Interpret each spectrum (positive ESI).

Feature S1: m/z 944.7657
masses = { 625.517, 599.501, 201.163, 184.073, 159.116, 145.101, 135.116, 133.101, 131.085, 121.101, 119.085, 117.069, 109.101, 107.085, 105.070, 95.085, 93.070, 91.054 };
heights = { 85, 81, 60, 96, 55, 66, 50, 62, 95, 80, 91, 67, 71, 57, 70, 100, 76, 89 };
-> triacylglycerol; TG 58:10; C61H98O6; [M+NH4]+. Observed at 69.0 min.
Fragment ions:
  m/z 91.054 C7H7+
  m/z 93.070 C7H9+
  m/z 95.085 C7H11+
  m/z 105.070 C8H9+
  m/z 107.085 C8H11+
  m/z 109.101 C8H13+
  m/z 117.069 C9H9+
  m/z 119.085 C9H11+
  m/z 121.101 C9H13+
  m/z 131.085 C10H11+
  m/z 133.101 C10H13+
  m/z 135.116 C10H15+
  m/z 145.101 C11H13+
  m/z 159.116 C12H15+
  m/z 201.163 C15H21+
  m/z 599.501 C39H67O4+
  m/z 625.517 C41H69O4+

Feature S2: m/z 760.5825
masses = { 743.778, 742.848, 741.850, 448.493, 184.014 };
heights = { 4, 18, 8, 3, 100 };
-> The ion is C42H83NO8P+. Class: Glycerophospholipids. Estimated probability 0.94. Observed at 66.4 min.
Fragment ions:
  m/z 184.014 C7H7NO3P+

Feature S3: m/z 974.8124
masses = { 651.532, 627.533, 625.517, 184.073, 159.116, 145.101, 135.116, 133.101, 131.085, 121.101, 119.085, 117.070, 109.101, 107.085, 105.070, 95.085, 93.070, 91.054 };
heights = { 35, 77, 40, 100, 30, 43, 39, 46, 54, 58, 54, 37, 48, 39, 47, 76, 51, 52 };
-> triacylglycerol; TG 60:9; C63H104O6; [M+NH4]+. Only the total of carbons and double bonds is known. Observed at 70.1 min.
Fragment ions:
  m/z 91.054 C7H7+
  m/z 93.070 C7H9+
  m/z 95.085 C7H11+
  m/z 105.070 C8H9+
  m/z 107.085 C8H11+
  m/z 109.101 C8H13+
  m/z 117.070 C9H9+
  m/z 119.085 C9H11+
  m/z 121.101 C9H13+
  m/z 131.085 C10H11+
  m/z 133.101 C10H13+
  m/z 135.116 C10H15+
  m/z 145.101 C11H13+
  m/z 159.116 C12H15+
  m/z 625.517 C41H69O4+
  m/z 627.533 C41H71O4+
  m/z 651.532 C43H71O4+

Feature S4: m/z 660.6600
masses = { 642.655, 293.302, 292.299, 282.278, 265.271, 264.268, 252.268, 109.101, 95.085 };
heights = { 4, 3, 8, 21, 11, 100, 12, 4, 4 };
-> Lipid: Cer 18:1;O2/26:0 (C44H87NO3, [M+H-H2O]+). Double-bond positions are not determined. Observed at 65.7 min.
Fragment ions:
  m/z 252.268 C17H34N+
  m/z 264.268 C18H34N+
  m/z 282.278 C18H36NO+
  m/z 292.299 C20H38N+

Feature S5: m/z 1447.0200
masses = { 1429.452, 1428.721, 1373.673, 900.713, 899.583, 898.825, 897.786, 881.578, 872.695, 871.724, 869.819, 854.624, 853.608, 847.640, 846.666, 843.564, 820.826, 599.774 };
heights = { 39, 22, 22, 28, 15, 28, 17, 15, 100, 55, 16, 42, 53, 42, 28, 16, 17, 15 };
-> Not annotated. Observed at 66.1 min.

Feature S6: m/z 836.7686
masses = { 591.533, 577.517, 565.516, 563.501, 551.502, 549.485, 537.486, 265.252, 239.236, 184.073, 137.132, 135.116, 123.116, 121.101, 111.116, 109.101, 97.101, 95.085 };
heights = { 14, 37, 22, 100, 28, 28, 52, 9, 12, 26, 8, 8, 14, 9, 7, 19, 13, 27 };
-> Level 3: TG 49:1 | C52H98O6 | [M+NH4]+. Only the total of carbons and double bonds is known. Observed at 70.7 min.
Fragment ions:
  m/z 95.085 C7H11+
  m/z 97.101 C7H13+
  m/z 109.101 C8H13+
  m/z 111.116 C8H15+
  m/z 121.101 C9H13+
  m/z 123.116 C9H15+
  m/z 135.116 C10H15+
  m/z 137.132 C10H17+
  m/z 239.236 C16H31O+
  m/z 265.252 C18H33O+
  m/z 537.486 C34H65O4+
  m/z 549.485 C35H65O4+
  m/z 551.502 C35H67O4+
  m/z 563.501 C36H67O4+
  m/z 565.516 C36H69O4+
  m/z 577.517 C37H69O4+
  m/z 591.533 C38H71O4+

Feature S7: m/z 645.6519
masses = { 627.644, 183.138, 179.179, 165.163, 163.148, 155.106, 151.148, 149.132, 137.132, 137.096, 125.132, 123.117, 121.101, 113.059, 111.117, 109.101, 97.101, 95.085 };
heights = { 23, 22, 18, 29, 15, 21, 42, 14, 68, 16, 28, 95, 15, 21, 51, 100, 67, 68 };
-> Tentative composition C44H85O2+. Estimated probability 0.64. Observed at 67.3 min.
Fragment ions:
  m/z 95.085 C7H11+
  m/z 97.101 C7H13+
  m/z 109.101 C8H13+
  m/z 111.117 C8H15+
  m/z 113.059 C6H9O2+
  m/z 121.101 C9H13+
  m/z 123.117 C9H15+
  m/z 125.132 C9H17+
  m/z 137.096 C9H13O+
  m/z 137.132 C10H17+
  m/z 149.132 C11H17+
  m/z 151.148 C11H19+
  m/z 155.106 C9H15O2+
  m/z 163.148 C12H19+
  m/z 165.163 C12H21+
  m/z 179.179 C13H23+
  m/z 183.138 C11H19O2+
  m/z 627.644 C44H83O+ (loss of H2O)

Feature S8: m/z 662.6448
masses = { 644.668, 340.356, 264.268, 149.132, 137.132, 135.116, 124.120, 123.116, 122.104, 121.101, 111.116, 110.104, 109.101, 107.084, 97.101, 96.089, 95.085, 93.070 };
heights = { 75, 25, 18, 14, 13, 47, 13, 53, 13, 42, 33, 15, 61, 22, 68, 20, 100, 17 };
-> [M+H]+ of Cer 43:2;O2, C43H83NO3. Estimated probability 0.92. Observed at 65.1 min.
Fragment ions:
  m/z 93.070 C7H9+
  m/z 95.085 C7H11+
  m/z 97.101 C7H13+
  m/z 107.084 C8H11+
  m/z 109.101 C8H13+
  m/z 111.116 C8H15+
  m/z 121.101 C9H13+
  m/z 123.116 C9H15+
  m/z 135.116 C10H15+
  m/z 137.132 C10H17+
  m/z 149.132 C11H17+
  m/z 264.268 C18H34N+
  m/z 340.356 C22H46NO+

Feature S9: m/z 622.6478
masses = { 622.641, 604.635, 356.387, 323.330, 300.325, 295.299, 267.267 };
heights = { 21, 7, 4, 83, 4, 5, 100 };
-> Tentative composition C41H84NO2+. Estimated probability 0.86. Observed at 68.0 min.
Fragment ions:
  m/z 267.267 C18H35O+
  m/z 295.299 C20H39O+
  m/z 323.330 C22H43O+
  m/z 604.635 C41H82NO+ (loss of H2O)
  m/z 622.641 C41H84NO2+ precursor

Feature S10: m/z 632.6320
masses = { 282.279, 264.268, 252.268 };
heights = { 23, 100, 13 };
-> [M+H-H2O]+ of Cer 18:1;O2/24:0, C42H83NO3 (rule-based lipid annotation). Observed at 65.9 min.
Fragment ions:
  m/z 252.268 C17H34N+
  m/z 264.268 C18H34N+
  m/z 282.279 C18H36NO+

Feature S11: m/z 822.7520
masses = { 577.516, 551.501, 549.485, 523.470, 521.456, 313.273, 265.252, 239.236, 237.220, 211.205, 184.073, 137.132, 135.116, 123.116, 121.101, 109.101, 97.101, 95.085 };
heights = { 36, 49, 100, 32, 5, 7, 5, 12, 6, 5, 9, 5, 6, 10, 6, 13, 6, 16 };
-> Lipid: TG 48:1 (C51H96O6, [M+NH4]+). Only the total of carbons and double bonds is known. Observed at 70.5 min.
Fragment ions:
  m/z 95.085 C7H11+
  m/z 97.101 C7H13+
  m/z 109.101 C8H13+
  m/z 121.101 C9H13+
  m/z 123.116 C9H15+
  m/z 135.116 C10H15+
  m/z 137.132 C10H17+
  m/z 211.205 C14H27O+
  m/z 237.220 C16H29O+
  m/z 239.236 C16H31O+
  m/z 265.252 C18H33O+
  m/z 313.273 C19H37O3+
  m/z 521.456 C33H61O4+
  m/z 523.470 C33H63O4+
  m/z 549.485 C35H65O4+
  m/z 551.501 C35H67O4+
  m/z 577.516 C37H69O4+

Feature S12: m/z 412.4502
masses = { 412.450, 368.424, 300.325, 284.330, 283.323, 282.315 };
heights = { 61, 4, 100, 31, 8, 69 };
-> Ion C27H58NO+, likely [M]+ of C27H58NO; structure open. Class: Organonitrogen compounds. Estimated probability 0.92. Observed at 66.8 min.
Fragment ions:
  m/z 282.315 C19H40N+
  m/z 284.330 C19H42N+
  m/z 300.325 C19H42NO+
  m/z 412.450 C27H58NO+ precursor

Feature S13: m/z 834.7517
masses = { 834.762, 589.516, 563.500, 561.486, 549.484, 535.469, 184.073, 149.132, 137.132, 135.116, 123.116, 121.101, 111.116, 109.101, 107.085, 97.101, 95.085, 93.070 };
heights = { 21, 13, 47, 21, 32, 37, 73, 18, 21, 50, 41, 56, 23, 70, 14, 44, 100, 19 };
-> Lipid: TG 49:2 (C52H96O6, [M+NH4]+). Observed at 70.0 min.
Fragment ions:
  m/z 93.070 C7H9+
  m/z 95.085 C7H11+
  m/z 97.101 C7H13+
  m/z 107.085 C8H11+
  m/z 109.101 C8H13+
  m/z 111.116 C8H15+
  m/z 121.101 C9H13+
  m/z 123.116 C9H15+
  m/z 135.116 C10H15+
  m/z 137.132 C10H17+
  m/z 149.132 C11H17+
  m/z 535.469 C34H63O4+
  m/z 549.484 C35H65O4+
  m/z 561.486 C36H65O4+
  m/z 563.500 C36H67O4+
  m/z 589.516 C38H69O4+
  m/z 834.762 C52H100NO6+ precursor

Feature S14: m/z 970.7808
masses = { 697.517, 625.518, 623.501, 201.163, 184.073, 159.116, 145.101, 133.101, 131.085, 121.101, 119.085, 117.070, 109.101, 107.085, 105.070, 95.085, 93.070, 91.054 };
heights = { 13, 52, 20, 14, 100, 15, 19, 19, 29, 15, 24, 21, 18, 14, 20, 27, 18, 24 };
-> [M+NH4]+ of TG 60:11, C63H100O6 (rule-based lipid annotation). Observed at 69.3 min.
Fragment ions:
  m/z 91.054 C7H7+
  m/z 93.070 C7H9+
  m/z 95.085 C7H11+
  m/z 105.070 C8H9+
  m/z 107.085 C8H11+
  m/z 109.101 C8H13+
  m/z 117.070 C9H9+
  m/z 119.085 C9H11+
  m/z 121.101 C9H13+
  m/z 131.085 C10H11+
  m/z 133.101 C10H13+
  m/z 145.101 C11H13+
  m/z 159.116 C12H15+
  m/z 201.163 C15H21+
  m/z 623.501 C41H67O4+
  m/z 625.518 C41H69O4+
  m/z 697.517 C47H69O4+

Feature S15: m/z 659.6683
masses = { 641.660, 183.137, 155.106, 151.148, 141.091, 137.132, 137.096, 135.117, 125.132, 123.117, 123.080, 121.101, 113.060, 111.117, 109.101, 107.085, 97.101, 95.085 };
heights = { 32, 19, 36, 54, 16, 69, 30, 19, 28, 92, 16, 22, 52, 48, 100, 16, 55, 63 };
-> Formula only (level 4): ion C45H87O2+; adduct uncertain. Observed at 67.6 min.
Fragment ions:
  m/z 95.085 C7H11+
  m/z 97.101 C7H13+
  m/z 107.085 C8H11+
  m/z 109.101 C8H13+
  m/z 111.117 C8H15+
  m/z 113.060 C6H9O2+
  m/z 121.101 C9H13+
  m/z 123.080 C8H11O+
  m/z 123.117 C9H15+
  m/z 125.132 C9H17+
  m/z 135.117 C10H15+
  m/z 137.096 C9H13O+
  m/z 137.132 C10H17+
  m/z 141.091 C8H13O2+
  m/z 151.148 C11H19+
  m/z 155.106 C9H15O2+
  m/z 183.137 C11H19O2+
  m/z 641.660 C45H85O+ (loss of H2O)

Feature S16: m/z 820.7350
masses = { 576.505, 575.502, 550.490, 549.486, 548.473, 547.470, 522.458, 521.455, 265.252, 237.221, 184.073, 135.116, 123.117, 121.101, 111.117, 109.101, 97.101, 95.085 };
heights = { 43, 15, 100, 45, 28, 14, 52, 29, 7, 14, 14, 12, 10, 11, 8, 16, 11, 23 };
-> Lipid: TG 48:2 (C51H94O6, [M+NH4]+). Observed at 69.5 min.
Fragment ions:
  m/z 95.085 C7H11+
  m/z 97.101 C7H13+
  m/z 109.101 C8H13+
  m/z 111.117 C8H15+
  m/z 121.101 C9H13+
  m/z 123.117 C9H15+
  m/z 135.116 C10H15+
  m/z 237.221 C16H29O+
  m/z 265.252 C18H33O+
  m/z 521.455 C33H61O4+
  m/z 547.470 C35H63O4+
  m/z 549.486 C35H65O4+
  m/z 575.502 C37H67O4+

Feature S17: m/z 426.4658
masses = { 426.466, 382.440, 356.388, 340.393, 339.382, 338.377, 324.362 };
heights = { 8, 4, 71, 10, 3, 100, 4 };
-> The ion is C28H60NO+. Class: Organonitrogen compounds. Estimated probability 0.98. Observed at 68.0 min.
Fragment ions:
  m/z 338.377 C23H48N+ (loss of C5H12O)
  m/z 340.393 C23H50N+ (loss of C5H10O)
  m/z 356.388 C23H50NO+ (loss of C5H10)
  m/z 382.440 C26H56N+ (loss of C2H4O)
  m/z 426.466 C28H60NO+ precursor

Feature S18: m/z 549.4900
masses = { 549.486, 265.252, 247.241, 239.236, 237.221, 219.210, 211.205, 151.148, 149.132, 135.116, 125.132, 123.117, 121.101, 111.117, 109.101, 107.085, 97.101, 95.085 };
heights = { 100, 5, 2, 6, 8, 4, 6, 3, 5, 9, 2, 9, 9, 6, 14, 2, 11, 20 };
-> Ion C35H65O4+, likely [M+H-H2O]+ of C35H66O5; structure open. Class: Glycerolipids. Estimated probability 0.92. Observed at 70.4 min.
Fragment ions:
  m/z 95.085 C7H11+
  m/z 97.101 C7H13+
  m/z 107.085 C8H11+
  m/z 109.101 C8H13+
  m/z 111.117 C8H15+
  m/z 121.101 C9H13+
  m/z 123.117 C9H15+
  m/z 125.132 C9H17+
  m/z 135.116 C10H15+
  m/z 149.132 C11H17+
  m/z 151.148 C11H19+
  m/z 211.205 C14H27O+
  m/z 219.210 C16H27+
  m/z 237.221 C16H29O+
  m/z 239.236 C16H31O+
  m/z 247.241 C18H31+
  m/z 265.252 C18H33O+
  m/z 549.486 C35H65O4+ precursor

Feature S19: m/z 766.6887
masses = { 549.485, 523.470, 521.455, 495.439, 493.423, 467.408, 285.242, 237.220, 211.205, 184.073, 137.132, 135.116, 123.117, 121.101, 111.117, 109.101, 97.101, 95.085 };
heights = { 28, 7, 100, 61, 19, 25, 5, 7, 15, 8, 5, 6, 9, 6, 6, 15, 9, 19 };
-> Level 3: TG 44:1 | C47H88O6 | [M+NH4]+. Observed at 68.6 min.
Fragment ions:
  m/z 95.085 C7H11+
  m/z 97.101 C7H13+
  m/z 109.101 C8H13+
  m/z 111.117 C8H15+
  m/z 121.101 C9H13+
  m/z 123.117 C9H15+
  m/z 135.116 C10H15+
  m/z 137.132 C10H17+
  m/z 211.205 C14H27O+
  m/z 237.220 C16H29O+
  m/z 285.242 C17H33O3+
  m/z 467.408 C29H55O4+
  m/z 493.423 C31H57O4+
  m/z 495.439 C31H59O4+
  m/z 521.455 C33H61O4+
  m/z 523.470 C33H63O4+
  m/z 549.485 C35H65O4+

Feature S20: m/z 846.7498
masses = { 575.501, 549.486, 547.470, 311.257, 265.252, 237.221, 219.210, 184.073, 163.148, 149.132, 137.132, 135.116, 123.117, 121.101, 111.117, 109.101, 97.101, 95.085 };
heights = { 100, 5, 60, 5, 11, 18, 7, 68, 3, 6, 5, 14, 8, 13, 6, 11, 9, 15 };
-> Level 3: TG 50:3 | C53H96O6 | [M+NH4]+. Observed at 69.6 min.
Fragment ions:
  m/z 95.085 C7H11+
  m/z 97.101 C7H13+
  m/z 109.101 C8H13+
  m/z 111.117 C8H15+
  m/z 121.101 C9H13+
  m/z 123.117 C9H15+
  m/z 135.116 C10H15+
  m/z 137.132 C10H17+
  m/z 149.132 C11H17+
  m/z 219.210 C16H27+
  m/z 237.221 C16H29O+
  m/z 265.252 C18H33O+
  m/z 311.257 C19H35O3+
  m/z 547.470 C35H63O4+
  m/z 549.486 C35H65O4+
  m/z 575.501 C37H67O4+

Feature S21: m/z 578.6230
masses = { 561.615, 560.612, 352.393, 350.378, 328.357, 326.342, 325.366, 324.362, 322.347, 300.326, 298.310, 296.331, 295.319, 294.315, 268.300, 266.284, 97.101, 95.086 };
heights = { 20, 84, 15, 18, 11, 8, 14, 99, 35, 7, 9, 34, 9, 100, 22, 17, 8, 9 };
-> Ion C39H80NO+, likely [M+H]+ of C39H79NO; structure open. Estimated probability 0.83. Observed at 68.7 min.
Fragment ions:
  m/z 95.086 C7H11+
  m/z 97.101 C7H13+
  m/z 266.284 C18H36N+
  m/z 268.300 C18H38N+
  m/z 294.315 C20H40N+
  m/z 296.331 C20H42N+
  m/z 298.310 C19H40NO+
  m/z 300.326 C19H42NO+
  m/z 322.347 C22H44N+
  m/z 324.362 C22H46N+
  m/z 326.342 C21H44NO+
  m/z 328.357 C21H46NO+
  m/z 350.378 C24H48N+
  m/z 352.393 C24H50N+
  m/z 560.612 C39H78N+ (loss of H2O)

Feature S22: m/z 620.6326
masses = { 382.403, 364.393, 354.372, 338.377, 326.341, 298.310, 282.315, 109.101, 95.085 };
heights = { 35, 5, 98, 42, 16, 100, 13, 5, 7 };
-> The ion is C41H82NO2+. Estimated probability 0.97. Observed at 70.6 min.
Fragment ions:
  m/z 95.085 C7H11+
  m/z 109.101 C8H13+
  m/z 282.315 C19H40N+
  m/z 298.310 C19H40NO+
  m/z 326.341 C21H44NO+
  m/z 338.377 C23H48N+
  m/z 354.372 C23H48NO+
  m/z 364.393 C25H50N+
  m/z 382.403 C25H52NO+

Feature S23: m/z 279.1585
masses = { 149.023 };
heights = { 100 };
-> Ion C16H23O4+, likely [M+H]+ of C16H22O4; structure open. Class: Benzene and substituted derivatives. Estimated probability 0.91. Observed at 66.5 min.
Fragment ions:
  m/z 149.023 C8H5O3+
Possible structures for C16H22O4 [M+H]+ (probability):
  Octyl hydrogen phthalate, CCCCCCCCOC(=O)c1ccccc1C(=O)O: 0.18
  Dibutyl phthalate, CCCCOC(=O)c1ccccc1C(=O)OCCCC: 0.05
  Diisobutyl phthalate, CC(C)COC(=O)c1ccccc1C(=O)OCC(C)C: 0.04
  something else: 0.73

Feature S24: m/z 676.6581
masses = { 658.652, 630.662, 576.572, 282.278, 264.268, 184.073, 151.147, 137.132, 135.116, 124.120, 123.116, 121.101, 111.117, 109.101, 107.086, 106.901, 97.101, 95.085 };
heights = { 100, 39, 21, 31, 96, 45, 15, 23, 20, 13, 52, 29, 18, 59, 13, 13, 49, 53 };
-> ceramide; Cer 18:1;O2/26:1; C44H85NO3; [M+H]+. Observed at 65.9 min.
Fragment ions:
  m/z 95.085 C7H11+
  m/z 97.101 C7H13+
  m/z 107.086 C8H11+
  m/z 109.101 C8H13+
  m/z 111.117 C8H15+
  m/z 121.101 C9H13+
  m/z 123.116 C9H15+
  m/z 135.116 C10H15+
  m/z 137.132 C10H17+
  m/z 151.147 C11H19+
  m/z 264.268 C18H34N+
  m/z 282.278 C18H36NO+
  m/z 576.572 C38H74NO2+
  m/z 658.652 C44H84NO2+ (loss of H2O)

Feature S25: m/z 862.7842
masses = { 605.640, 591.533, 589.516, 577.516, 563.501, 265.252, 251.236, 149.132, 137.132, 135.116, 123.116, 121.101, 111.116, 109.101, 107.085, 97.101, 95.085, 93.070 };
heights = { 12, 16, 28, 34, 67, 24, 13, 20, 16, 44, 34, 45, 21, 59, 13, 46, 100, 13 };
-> Lipid: TG 51:2 (C54H100O6, [M+NH4]+). Observed at 70.7 min.
Fragment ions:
  m/z 93.070 C7H9+
  m/z 95.085 C7H11+
  m/z 97.101 C7H13+
  m/z 107.085 C8H11+
  m/z 109.101 C8H13+
  m/z 111.116 C8H15+
  m/z 121.101 C9H13+
  m/z 123.116 C9H15+
  m/z 135.116 C10H15+
  m/z 137.132 C10H17+
  m/z 149.132 C11H17+
  m/z 251.236 C17H31O+
  m/z 265.252 C18H33O+
  m/z 563.501 C36H67O4+
  m/z 577.516 C37H69O4+
  m/z 589.516 C38H69O4+
  m/z 591.533 C38H71O4+

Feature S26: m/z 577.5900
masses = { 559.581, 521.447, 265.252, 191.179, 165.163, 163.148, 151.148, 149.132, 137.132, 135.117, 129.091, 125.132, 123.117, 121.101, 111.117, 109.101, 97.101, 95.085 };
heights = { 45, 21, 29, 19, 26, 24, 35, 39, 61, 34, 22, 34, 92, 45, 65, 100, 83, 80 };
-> Ion C39H77O2+, likely [M+H]+ of C39H76O2; structure open. Estimated probability 0.80. Observed at 64.9 min.
Fragment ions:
  m/z 95.085 C7H11+
  m/z 97.101 C7H13+
  m/z 109.101 C8H13+
  m/z 111.117 C8H15+
  m/z 121.101 C9H13+
  m/z 123.117 C9H15+
  m/z 125.132 C9H17+
  m/z 129.091 C7H13O2+
  m/z 135.117 C10H15+
  m/z 137.132 C10H17+
  m/z 149.132 C11H17+
  m/z 151.148 C11H19+
  m/z 163.148 C12H19+
  m/z 165.163 C12H21+
  m/z 191.179 C14H23+
  m/z 265.252 C18H33O+
  m/z 559.581 C39H75O+ (loss of H2O)

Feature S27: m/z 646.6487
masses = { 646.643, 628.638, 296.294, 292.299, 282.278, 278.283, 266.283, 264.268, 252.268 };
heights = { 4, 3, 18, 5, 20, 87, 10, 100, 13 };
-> ceramide; Cer 43:1;O2; C43H85NO3; [M+H-H2O]+. Only the total of carbons and double bonds is known. Observed at 66.5 min.
Fragment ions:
  m/z 252.268 C17H34N+
  m/z 264.268 C18H34N+
  m/z 266.283 C18H36N+
  m/z 278.283 C19H36N+
  m/z 282.278 C18H36NO+
  m/z 292.299 C20H38N+
  m/z 296.294 C19H38NO+
  m/z 646.643 C43H84NO2+ precursor

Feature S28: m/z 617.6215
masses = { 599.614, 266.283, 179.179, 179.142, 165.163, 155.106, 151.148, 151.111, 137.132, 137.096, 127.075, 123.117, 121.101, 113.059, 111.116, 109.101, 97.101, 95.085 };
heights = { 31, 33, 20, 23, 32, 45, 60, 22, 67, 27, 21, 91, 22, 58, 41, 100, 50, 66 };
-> Precursor ion composition C42H81O2+; no structure assigned. Observed at 66.5 min.
Fragment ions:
  m/z 95.085 C7H11+
  m/z 97.101 C7H13+
  m/z 109.101 C8H13+
  m/z 111.116 C8H15+
  m/z 113.059 C6H9O2+
  m/z 121.101 C9H13+
  m/z 123.117 C9H15+
  m/z 127.075 C7H11O2+
  m/z 137.096 C9H13O+
  m/z 137.132 C10H17+
  m/z 151.111 C10H15O+
  m/z 151.148 C11H19+
  m/z 155.106 C9H15O2+
  m/z 165.163 C12H21+
  m/z 179.142 C12H19O+
  m/z 179.179 C13H23+
  m/z 599.614 C42H79O+ (loss of H2O)

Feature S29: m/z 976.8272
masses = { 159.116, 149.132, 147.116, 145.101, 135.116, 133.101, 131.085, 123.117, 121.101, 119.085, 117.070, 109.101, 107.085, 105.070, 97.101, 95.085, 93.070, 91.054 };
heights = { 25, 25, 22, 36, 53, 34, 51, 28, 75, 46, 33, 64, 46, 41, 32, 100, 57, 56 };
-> Tentative composition C63H110NO6+. Observed at 70.6 min.
Fragment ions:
  m/z 91.054 C7H7+
  m/z 93.070 C7H9+
  m/z 95.085 C7H11+
  m/z 97.101 C7H13+
  m/z 105.070 C8H9+
  m/z 107.085 C8H11+
  m/z 109.101 C8H13+
  m/z 117.070 C9H9+
  m/z 119.085 C9H11+
  m/z 121.101 C9H13+
  m/z 123.117 C9H15+
  m/z 131.085 C10H11+
  m/z 133.101 C10H13+
  m/z 135.116 C10H15+
  m/z 145.101 C11H13+
  m/z 147.116 C11H15+
  m/z 149.132 C11H17+
  m/z 159.116 C12H15+

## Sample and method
Sample origin: Homo sapiens
Acquired on: LTQ Orbitrap Velos
Treatment: mock infection (control)
Method: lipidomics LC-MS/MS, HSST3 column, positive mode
Time: 48 h
Material: primary lung fibroblasts
Project: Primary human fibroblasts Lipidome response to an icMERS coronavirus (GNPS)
